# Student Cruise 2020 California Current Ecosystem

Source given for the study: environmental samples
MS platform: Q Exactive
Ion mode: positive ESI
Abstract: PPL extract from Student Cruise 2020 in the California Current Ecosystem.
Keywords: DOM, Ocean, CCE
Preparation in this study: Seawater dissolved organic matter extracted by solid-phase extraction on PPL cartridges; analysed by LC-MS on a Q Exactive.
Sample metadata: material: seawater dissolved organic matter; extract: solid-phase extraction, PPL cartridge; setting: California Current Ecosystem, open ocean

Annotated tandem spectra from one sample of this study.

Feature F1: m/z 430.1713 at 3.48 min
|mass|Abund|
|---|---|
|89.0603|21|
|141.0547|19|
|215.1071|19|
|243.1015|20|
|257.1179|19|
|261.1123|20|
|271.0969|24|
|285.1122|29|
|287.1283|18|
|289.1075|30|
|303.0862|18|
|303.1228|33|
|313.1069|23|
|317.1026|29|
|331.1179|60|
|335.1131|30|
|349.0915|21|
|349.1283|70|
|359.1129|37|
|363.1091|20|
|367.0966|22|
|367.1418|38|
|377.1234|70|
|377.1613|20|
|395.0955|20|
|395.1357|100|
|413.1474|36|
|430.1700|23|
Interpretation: Likely formula C19H24O10 ([M+NH4]+, ion C19H28NO10+). (p = 0.96).
Assigned peaks: 89.0603: C4H9O2+; 141.0547: C7H9O3+; 215.1071: C14H15O2+; 257.1179: C16H17O3+ (C3H11NO7 lost); 261.1123: C15H17O4+ (C4H11NO6 lost); 271.0969: C16H15O4+ (C3H13NO6 lost); 285.1122: C17H17O4+ (C2H11NO6 lost); 287.1283: C17H19O4+ (C2H9NO6 lost); 289.1075: C16H17O5+ (C3H11NO5 lost); 303.1228: C17H19O5+ (C2H9NO5 lost); 317.1026: C17H17O6+ (C2H11NO4 lost); 331.1179: C18H19O6+ (CH9NO4 lost); 335.1131: C17H19O7+ (C2H9NO3 lost); 349.1283: C18H21O7+ (CH7NO3 lost); 359.1129: C19H19O7+ (H9NO3 lost); 363.1091: C18H19O8+ (CH9NO2 lost); 377.1234: C19H21O8+ (2 H2O + NH3 lost); 395.1357: C19H23O9+ (H2O + NH3 lost); 430.1700: C19H28NO10+ precursor

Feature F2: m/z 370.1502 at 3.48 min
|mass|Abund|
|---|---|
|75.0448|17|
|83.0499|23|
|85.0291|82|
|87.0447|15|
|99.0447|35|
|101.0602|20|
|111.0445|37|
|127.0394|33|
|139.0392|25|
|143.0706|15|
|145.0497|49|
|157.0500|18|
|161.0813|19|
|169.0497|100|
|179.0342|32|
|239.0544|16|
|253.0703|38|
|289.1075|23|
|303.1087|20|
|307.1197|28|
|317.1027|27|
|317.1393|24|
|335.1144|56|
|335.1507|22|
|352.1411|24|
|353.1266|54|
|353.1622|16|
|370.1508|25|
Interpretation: Ion formula probably C17H24NO8+. (p = 0.84).
Assigned peaks: 75.0448: C3H7O2+; 83.0499: C5H7O+; 85.0291: C4H5O2+; 87.0447: C4H7O2+; 99.0447: C5H7O2+; 101.0602: C5H9O2+; 111.0445: C6H7O2+; 127.0394: C6H7O3+; 139.0392: C7H7O3+; 143.0706: C7H11O3+; 145.0497: C6H9O4+; 157.0500: C7H9O4+; 161.0813: C7H13O4+; 169.0497: C8H9O4+; 179.0342: C9H7O4+ (C8H17NO4 lost); 289.1075: C16H17O5+ (CH7NO3 lost); 303.1087: C13H19O8+ (C4H5N lost); 317.1027: C17H17O6+ (2 H2O + NH3 lost); 335.1144: C17H19O7+ (H2O + NH3 lost); 352.1411: C17H22NO7+ (H2O lost); 370.1508: C17H24NO8+ precursor

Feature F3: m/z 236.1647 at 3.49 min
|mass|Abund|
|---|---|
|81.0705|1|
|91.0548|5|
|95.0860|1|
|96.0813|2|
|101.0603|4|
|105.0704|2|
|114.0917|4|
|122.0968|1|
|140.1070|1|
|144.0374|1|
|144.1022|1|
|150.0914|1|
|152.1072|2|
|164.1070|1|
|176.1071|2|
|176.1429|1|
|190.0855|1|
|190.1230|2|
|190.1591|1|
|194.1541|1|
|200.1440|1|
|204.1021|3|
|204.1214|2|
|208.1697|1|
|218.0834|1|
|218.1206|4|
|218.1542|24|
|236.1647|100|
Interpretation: The ion is C14H22NO2+. (p = 1.00).
Assigned peaks: 91.0548: C7H7+ (C7H15NO2 lost); 95.0860: C7H11+ (C7H11NO2 lost); 96.0813: C6H10N+ (C8H12O2 lost); 101.0603: C5H9O2+ (C9H13N lost); 105.0704: C8H9+ (C6H13NO2 lost); 114.0917: C6H12NO+ (C8H10O lost); 140.1070: C8H14NO+ (C6H8O lost); 144.1022: C7H14NO2+ (C7H8 lost); 152.1072: C9H14NO+ (C5H8O lost); 164.1070: C10H14NO+ (C4H8O lost); 176.1071: C11H14NO+ (C3H8O lost); 190.1230: C12H16NO+ (C2H6O lost); 194.1541: C12H20NO+ (C2H2O lost); 208.1697: C13H22NO+ (CO lost); 218.1542: C14H20NO+ (H2O lost); 236.1647: C14H22NO2+ precursor

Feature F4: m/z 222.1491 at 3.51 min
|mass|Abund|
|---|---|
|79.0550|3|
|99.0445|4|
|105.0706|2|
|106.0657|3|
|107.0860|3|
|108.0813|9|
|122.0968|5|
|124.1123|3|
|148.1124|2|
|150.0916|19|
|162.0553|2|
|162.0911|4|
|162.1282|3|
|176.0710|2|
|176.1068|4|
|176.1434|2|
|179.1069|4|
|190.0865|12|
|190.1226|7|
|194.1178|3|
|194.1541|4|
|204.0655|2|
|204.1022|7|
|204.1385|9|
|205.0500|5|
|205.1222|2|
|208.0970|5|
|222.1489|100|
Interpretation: The ion is C13H20NO2+. (p = 1.00).
Assigned peaks: 79.0550: C6H7+ (C7H13NO2 lost); 99.0445: C5H7O2+ (C8H13N lost); 105.0706: C8H9+ (C5H11NO2 lost); 106.0657: C7H8N+ (C6H12O2 lost); 107.0860: C8H11+ (C5H9NO2 lost); 108.0813: C7H10N+ (C6H10O2 lost); 122.0968: C8H12N+ (C5H8O2 lost); 124.1123: C8H14N+ (C5H6O2 lost); 148.1124: C10H14N+ (C3H6O2 lost); 150.0916: C9H12NO+ (C4H8O lost); 162.0911: C10H12NO+ (C3H8O lost); 162.1282: C11H16N+ (C2H4O2 lost); 176.1068: C11H14NO+ (C2H6O lost); 176.1434: C12H18N+ (CH2O2 lost); 179.1069: C11H15O2+ (C2H5N lost); 190.1226: C12H16NO+ (CH4O lost); 194.1178: C11H16NO2+ (C2H4 lost); 194.1541: C12H20NO+ (CO lost); 204.1385: C13H18NO+ (H2O lost); 205.1222: C13H17O2+ (NH3 lost); 222.1489: C13H20NO2+ precursor

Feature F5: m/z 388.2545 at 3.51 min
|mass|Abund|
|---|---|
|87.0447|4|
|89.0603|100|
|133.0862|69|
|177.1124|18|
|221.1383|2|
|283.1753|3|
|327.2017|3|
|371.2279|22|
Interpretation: C16H34O9, seen as [M+NH4]+; assigned to Octaethylene glycol, OCCOCCOCCOCCOCCOCCOCCOCCO. Class: Organooxygen compounds. (p = 0.91).
Chance of each structure for C16H34O9 [M+NH4]+: 0.91 Octaethylene glycol, OCCOCCOCCOCCOCCOCCOCCOCCO; 0.09 other
Assigned peaks: 89.0603: C4H9O2+; 133.0862: C6H13O3+; 177.1124: C8H17O4+; 371.2279: C16H35O9+ (NH3 lost)

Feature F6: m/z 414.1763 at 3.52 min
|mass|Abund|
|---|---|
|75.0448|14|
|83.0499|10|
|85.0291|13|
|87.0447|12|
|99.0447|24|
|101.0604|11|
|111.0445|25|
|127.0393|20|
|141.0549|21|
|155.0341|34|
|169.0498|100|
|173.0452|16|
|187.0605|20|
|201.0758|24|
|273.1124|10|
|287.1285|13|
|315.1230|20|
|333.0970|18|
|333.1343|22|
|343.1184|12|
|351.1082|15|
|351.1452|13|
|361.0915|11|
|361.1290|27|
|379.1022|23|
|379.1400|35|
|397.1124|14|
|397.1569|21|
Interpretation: Likely formula C19H24O9 ([M+NH4]+, ion C19H28NO9+). (p = 0.99).
Assigned peaks: 75.0448: C3H7O2+; 83.0499: C5H7O+; 85.0291: C4H5O2+; 87.0447: C4H7O2+; 99.0447: C5H7O2+; 101.0604: C5H9O2+; 111.0445: C6H7O2+; 127.0393: C6H7O3+; 141.0549: C7H9O3+; 155.0341: C7H7O4+; 169.0498: C8H9O4+; 173.0452: C7H9O5+; 187.0605: C8H11O5+; 201.0758: C9H13O5+; 273.1124: C16H17O4+ (C3H11NO5 lost); 287.1285: C17H19O4+ (C2H9NO5 lost); 315.1230: C18H19O5+ (CH9NO4 lost); 333.0970: C17H17O7+ (C2H11NO2 lost); 333.1343: C18H21O6+ (CH7NO3 lost); 343.1184: C19H19O6+ (H9NO3 lost); 351.1082: C17H19O8+ (C2H9NO lost); 351.1452: C18H23O7+ (CH5NO2 lost); 361.1290: C19H21O7+ (2 H2O + NH3 lost); 379.1400: C19H23O8+ (H2O + NH3 lost)

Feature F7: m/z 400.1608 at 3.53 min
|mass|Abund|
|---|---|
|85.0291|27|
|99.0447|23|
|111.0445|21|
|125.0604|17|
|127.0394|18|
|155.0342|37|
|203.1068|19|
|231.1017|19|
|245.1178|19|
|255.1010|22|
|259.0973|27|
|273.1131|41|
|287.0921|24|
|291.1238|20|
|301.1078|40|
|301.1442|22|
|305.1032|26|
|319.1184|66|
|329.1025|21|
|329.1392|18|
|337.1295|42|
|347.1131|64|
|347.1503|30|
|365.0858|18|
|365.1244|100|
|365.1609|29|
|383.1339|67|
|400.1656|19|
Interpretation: Likely formula C18H22O9 ([M+NH4]+, ion C18H26NO9+). (p = 0.96).
Assigned peaks: 85.0291: C4H5O2+; 99.0447: C5H7O2+; 111.0445: C6H7O2+; 125.0604: C7H9O2+; 127.0394: C6H7O3+; 155.0342: C7H7O4+; 203.1068: C13H15O2+ (C5H11NO7 lost); 231.1017: C14H15O3+ (C4H11NO6 lost); 245.1178: C15H17O3+ (C3H9NO6 lost); 259.0973: C15H15O4+ (C3H11NO5 lost); 273.1131: C16H17O4+ (C2H9NO5 lost); 287.0921: C16H15O5+ (C2H11NO4 lost); 291.1238: C16H19O5+ (C2H7NO4 lost); 301.1078: C17H17O5+ (CH9NO4 lost); 305.1032: C16H17O6+ (C2H9NO3 lost); 319.1184: C17H19O6+ (CH7NO3 lost); 329.1025: C18H17O6+ (H9NO3 lost); 337.1295: C17H21O7+ (CH5NO2 lost); 347.1131: C18H19O7+ (2 H2O + NH3 lost); 365.1244: C18H21O8+ (H2O + NH3 lost); 383.1339: C18H23O9+ (NH3 lost); 400.1656: C18H26NO9+ precursor

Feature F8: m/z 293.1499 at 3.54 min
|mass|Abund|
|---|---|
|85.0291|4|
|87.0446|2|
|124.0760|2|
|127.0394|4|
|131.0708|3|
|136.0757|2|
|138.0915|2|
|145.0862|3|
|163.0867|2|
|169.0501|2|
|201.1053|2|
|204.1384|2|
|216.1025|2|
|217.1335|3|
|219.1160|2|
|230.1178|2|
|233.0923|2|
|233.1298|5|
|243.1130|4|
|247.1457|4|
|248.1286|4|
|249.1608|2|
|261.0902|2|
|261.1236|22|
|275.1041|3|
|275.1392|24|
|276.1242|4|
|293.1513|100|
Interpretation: The ion is C15H21N2O4+. (p = 0.99).
Assigned peaks: 85.0291: C4H5O2+; 87.0446: C4H7O2+; 124.0760: C7H10NO+ (C8H11NO3 lost); 127.0394: C6H7O3+ (C9H14N2O lost); 131.0708: C6H11O3+ (C9H10N2O lost); 136.0757: C8H10NO+ (C7H11NO3 lost); 138.0915: C8H12NO+ (C7H9NO3 lost); 145.0862: C7H13O3+ (C8H8N2O lost); 163.0867: C9H11N2O+ (C6H10O3 lost); 169.0501: C8H9O4+ (C7H12N2 lost); 204.1384: C13H18NO+ (C2H3NO3 lost); 216.1025: C13H14NO2+ (C2H7NO2 lost); 217.1335: C13H17N2O+ (C2H4O3 lost); 230.1178: C14H16NO2+ (CH5NO2 lost); 233.0923: C12H13N2O3+ (C3H8O lost); 233.1298: C13H17N2O2+ (C2H4O2 lost); 243.1130: C14H15N2O2+ (CH6O2 lost); 247.1457: C14H19N2O2+ (CH2O2 lost); 248.1286: C14H18NO3+ (CH3NO lost); 249.1608: C14H21N2O2+ (CO2 lost); 261.1236: C14H17N2O3+ (CH4O lost); 275.1392: C15H19N2O3+ (H2O lost); 276.1242: C15H18NO4+ (NH3 lost); 293.1513: C15H21N2O4+ precursor
